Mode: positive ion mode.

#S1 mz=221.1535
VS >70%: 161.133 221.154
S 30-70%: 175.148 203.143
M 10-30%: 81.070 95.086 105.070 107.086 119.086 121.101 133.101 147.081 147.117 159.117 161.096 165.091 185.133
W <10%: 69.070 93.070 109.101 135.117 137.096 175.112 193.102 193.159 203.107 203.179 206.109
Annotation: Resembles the [M+H-H2O]+ spectrum of Walleminone (C=C1CC(O)C(O)C(C)C(=O)CC2C1CC2(C)C, m/z 235.1693); the precursor differs by -CH2. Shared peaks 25, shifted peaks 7. Ion formula C14H21O2+. The link is tentative. Retention time: 17.6 min.
Peak formulas, by exact mass: 69.070 C5H9+; 81.070 C6H9+; 93.070 C7H9+; 95.086 C7H11+; 105.070 C8H9+; 107.086 C8H11+; 109.101 C8H13+; 119.086 C9H11+; 121.101 C9H13+; 133.101 C10H13+ (C4H8O2 lost); 135.117 C10H15+ (C4H6O2 lost); 147.081 C10H11O+ (C4H10O lost); 147.117 C11H15+ (C3H6O2 lost); 159.117 C12H15+ (C2H6O2 lost); 161.096 C11H13O+ (C3H8O lost); 161.133 C12H17+ (C2H4O2 lost); 165.091 C10H13O2+ (C4H8 lost); 175.112 C12H15O+ (C2H6O lost); 175.148 C13H19+ (CH2O2 lost); 185.133 C14H17+ (2 H2O lost); 203.143 C14H19O+ (H2O lost); 221.154 precursor

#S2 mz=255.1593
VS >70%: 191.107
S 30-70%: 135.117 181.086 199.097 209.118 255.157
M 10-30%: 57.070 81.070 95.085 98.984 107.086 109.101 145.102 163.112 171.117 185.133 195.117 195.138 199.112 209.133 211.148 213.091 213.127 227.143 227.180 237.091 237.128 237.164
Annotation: Likely formula C14H22O4 ([M+H]+, ion C14H23O4+). Estimated probability 0.92. Retention time: 17.6 min.
Peak formulas, by exact mass: 57.070 C4H9+; 81.070 C6H9+; 95.085 C7H11+; 107.086 C8H11+; 109.101 C8H13+; 135.117 C10H15+; 145.102 C11H13+; 163.112 C11H15O+ (C3H8O3 lost); 171.117 C13H15+ (CH8O4 lost); 181.086 C10H13O3+ (C4H10O lost); 191.107 C12H15O2+ (C2H8O2 lost); 195.138 C12H19O2+ (C2H4O2 lost); 199.097 C10H15O4+ (C4H8 lost); 209.118 C12H17O3+ (C2H6O lost); 255.157 precursor

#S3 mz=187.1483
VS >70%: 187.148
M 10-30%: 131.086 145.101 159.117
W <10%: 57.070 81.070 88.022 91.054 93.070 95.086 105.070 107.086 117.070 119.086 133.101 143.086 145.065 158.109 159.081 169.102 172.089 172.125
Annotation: Ion formula C14H19+; adduct and structure open. Estimated probability 1.00. Retention time: 17.7 min.
Peak formulas, by exact mass: 81.070 C6H9+; 91.054 C7H7+ (C7H12 lost); 93.070 C7H9+ (C7H10 lost); 95.086 C7H11+ (C7H8 lost); 105.070 C8H9+ (C6H10 lost); 107.086 C8H11+ (C6H8 lost); 117.070 C9H9+ (C5H10 lost); 119.086 C9H11+ (C5H8 lost); 131.086 C10H11+ (C4H8 lost); 133.101 C10H13+ (C4H6 lost); 145.101 C11H13+ (C3H6 lost); 159.117 C12H15+ (C2H4 lost); 187.148 precursor

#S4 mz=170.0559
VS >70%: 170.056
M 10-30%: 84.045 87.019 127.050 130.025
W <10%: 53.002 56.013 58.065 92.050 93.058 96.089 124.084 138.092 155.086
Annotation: Ion formula C6H8N3O3+; adduct and structure open. Estimated probability 1.00. Retention time: 17.7 min.
Peak formulas, by exact mass: 53.002 C3HO+; 58.065 C3H8N+; 84.045 C4H6NO+ (C2H2N2O2 lost); 87.019 C2H3N2O2+ (C4H5NO lost); 127.050 C5H7N2O2+ (HNCO lost); 130.025 C3H4N3O3+ (C3H4 lost); 170.056 precursor

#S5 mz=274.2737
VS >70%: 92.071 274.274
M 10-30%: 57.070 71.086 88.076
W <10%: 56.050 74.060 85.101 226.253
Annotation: Likely formula C16H35NO2 ([M+H]+, ion C16H36NO2+). Estimated probability 0.76. Retention time: 17.8 min.
Peak formulas, by exact mass: 56.050 C3H6N+; 57.070 C4H9+; 71.086 C5H11+; 74.060 C3H8NO+; 85.101 C6H13+; 88.076 C4H10NO+; 92.071 C3H10NO2+; 226.253 C15H32N+ (CH4O2 lost); 274.274 precursor

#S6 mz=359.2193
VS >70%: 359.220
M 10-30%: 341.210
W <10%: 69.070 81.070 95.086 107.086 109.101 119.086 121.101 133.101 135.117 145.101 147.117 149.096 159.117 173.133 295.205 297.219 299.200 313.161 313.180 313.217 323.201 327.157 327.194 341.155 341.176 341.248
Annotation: Likely formula C20H32O4 ([M+Na]+, ion C20H32NaO4+). Estimated probability 0.97. Retention time: 18.0 min.
Peak formulas, by exact mass: 69.070 C5H9+; 81.070 C6H9+; 95.086 C7H11+; 107.086 C8H11+; 109.101 C8H13+; 119.086 C9H11+; 121.101 C9H13+; 133.101 C10H13+; 135.117 C10H15+; 145.101 C11H13+; 147.117 C11H15+; 149.096 C10H13O+; 159.117 C12H15+; 173.133 C13H17+; 295.205 C19H28NaO+ (CH2O2 + H2O lost); 297.219 C19H30NaO+ (CH2O3 lost); 313.180 C18H26NaO3+ (C2H6O lost); 327.194 C19H28NaO3+ (CH4O lost); 341.210 C20H30NaO3+ (H2O lost); 359.220 precursor

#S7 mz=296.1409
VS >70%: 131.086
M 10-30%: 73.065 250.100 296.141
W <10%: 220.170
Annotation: Neutral formula C16H22ClNO2 ([M+H]+); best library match Pethoxamid, SMILES CCOCCN(C(=O)CCl)C(=C(C)C)c1ccccc1. Retention time: 18.0 min.
Peak formulas, by exact mass: 73.065 C4H9O+; 131.086 C10H11+; 220.170 C14H22NO+ (C2HClO lost); 250.100 C14H17ClNO+ (C2H6O lost); 296.141 precursor

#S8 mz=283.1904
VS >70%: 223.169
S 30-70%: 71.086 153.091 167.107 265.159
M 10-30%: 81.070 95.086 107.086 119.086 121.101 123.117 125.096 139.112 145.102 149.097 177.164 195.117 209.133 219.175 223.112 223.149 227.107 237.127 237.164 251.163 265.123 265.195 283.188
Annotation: Ion formula C16H27O4+; adduct and structure open. This ion alone may not settle the call. Estimated probability 0.92. Retention time: 18.1 min.
Peak formulas, by exact mass: 71.086 C5H11+; 81.070 C6H9+; 95.086 C7H11+; 107.086 C8H11+; 119.086 C9H11+; 121.101 C9H13+; 123.117 C9H15+; 125.096 C8H13O+; 139.112 C9H15O+; 145.102 C11H13+; 149.097 C10H13O+; 153.091 C9H13O2+; 167.107 C10H15O2+; 177.164 C13H21+; 195.117 C15H15+ (CH12O4 lost); 219.175 C15H23O+ (CH2O2 + H2O lost); 223.169 C14H23O2+ (C2H4O2 lost); 283.188 precursor

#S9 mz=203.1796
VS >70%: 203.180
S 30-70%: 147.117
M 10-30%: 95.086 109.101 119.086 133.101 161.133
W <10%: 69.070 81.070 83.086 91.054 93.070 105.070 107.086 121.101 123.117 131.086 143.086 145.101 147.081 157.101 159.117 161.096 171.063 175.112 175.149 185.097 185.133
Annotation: Ion formula C15H23+; adduct and structure open. Estimated probability 1.00. Retention time: 18.2 min.
Peak formulas, by exact mass: 69.070 C5H9+; 81.070 C6H9+; 83.086 C6H11+; 91.054 C7H7+; 93.070 C7H9+; 95.086 C7H11+; 105.070 C8H9+ (C7H14 lost); 107.086 C8H11+ (C7H12 lost); 109.101 C8H13+ (C7H10 lost); 119.086 C9H11+ (C6H12 lost); 121.101 C9H13+ (C6H10 lost); 123.117 C9H15+ (C6H8 lost); 131.086 C10H11+ (C5H12 lost); 133.101 C10H13+ (C5H10 lost); 145.101 C11H13+ (C4H10 lost); 147.117 C11H15+ (C4H8 lost); 159.117 C12H15+ (C3H8 lost); 161.133 C12H17+ (C3H6 lost); 175.149 C13H19+ (C2H4 lost); 203.180 precursor

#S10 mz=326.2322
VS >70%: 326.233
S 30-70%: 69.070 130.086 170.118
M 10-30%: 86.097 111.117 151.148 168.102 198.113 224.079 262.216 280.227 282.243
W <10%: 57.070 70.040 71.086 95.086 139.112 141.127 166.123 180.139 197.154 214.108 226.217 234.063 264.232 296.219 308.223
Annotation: Ion formula C18H32NO4+; adduct and structure open. Estimated probability 0.98. Retention time: 18.3 min.
Peak formulas, by exact mass: 57.070 C4H9+; 69.070 C5H9+; 71.086 C5H11+; 86.097 C5H12N+; 95.086 C7H11+; 111.117 C8H15+; 130.086 C6H12NO2+; 139.112 C9H15O+; 141.127 C9H17O+; 151.148 C11H19+; 166.123 C10H16NO+; 168.102 C9H14NO2+; 170.118 C9H16NO2+; 180.139 C11H18NO+; 197.154 C12H21O2+; 198.113 C10H16NO3+; 214.108 C10H16NO4+; 226.217 C14H28NO+; 262.216 C17H28NO+ (CH2O2 + H2O lost); 264.232 C17H30NO+ (CH2O3 lost); 280.227 C17H30NO2+ (CH2O2 lost); 282.243 C17H32NO2+ (CO2 lost); 308.223 C18H30NO3+ (H2O lost); 326.233 precursor

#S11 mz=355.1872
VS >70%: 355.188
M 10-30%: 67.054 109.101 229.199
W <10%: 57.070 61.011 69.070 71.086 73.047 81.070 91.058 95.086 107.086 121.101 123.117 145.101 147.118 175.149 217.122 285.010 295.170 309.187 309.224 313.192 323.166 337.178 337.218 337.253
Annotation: Likely formula C20H28O4 ([M+Na]+, ion C20H28NaO4+). Estimated probability 0.93. Retention time: 18.4 min.
Peak formulas, by exact mass: 57.070 C4H9+; 67.054 C5H7+; 69.070 C5H9+; 71.086 C5H11+; 81.070 C6H9+; 95.086 C7H11+; 107.086 C8H11+; 109.101 C8H13+; 121.101 C9H13+; 123.117 C9H15+; 145.101 C11H13+; 147.118 C11H15+; 175.149 C13H19+; 217.122 C14H17O2+; 295.170 C20H23O2+ (H5NaO2 lost); 337.178 C20H26NaO3+ (H2O lost); 355.188 precursor

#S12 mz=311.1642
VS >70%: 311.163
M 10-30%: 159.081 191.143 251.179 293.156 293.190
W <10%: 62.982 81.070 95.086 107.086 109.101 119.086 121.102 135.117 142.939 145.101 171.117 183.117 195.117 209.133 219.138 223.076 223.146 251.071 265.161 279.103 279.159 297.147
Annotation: Ion formula C20H23O3+; adduct and structure open. Estimated probability 0.99. Retention time: 18.4 min.
Peak formulas, by exact mass: 81.070 C6H9+; 95.086 C7H11+; 107.086 C8H11+; 109.101 C8H13+; 119.086 C9H11+; 121.102 C9H13+; 135.117 C10H15+; 145.101 C11H13+; 159.081 C11H11O+; 171.117 C13H15+; 183.117 C14H15+; 191.143 C13H19O+; 195.117 C15H15+; 209.133 C16H17+; 219.138 C14H19O2+ (C6H4O lost); 223.076 C15H11O2+ (C5H12O lost); 311.163 precursor

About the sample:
Mass spectrometer: Q Exactive HF
Extract: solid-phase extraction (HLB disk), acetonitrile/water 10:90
Material: river surface water
Setting: river, Luxembourg monitoring
Method: LC-HRMS Q Exactive HF, positive mode
Data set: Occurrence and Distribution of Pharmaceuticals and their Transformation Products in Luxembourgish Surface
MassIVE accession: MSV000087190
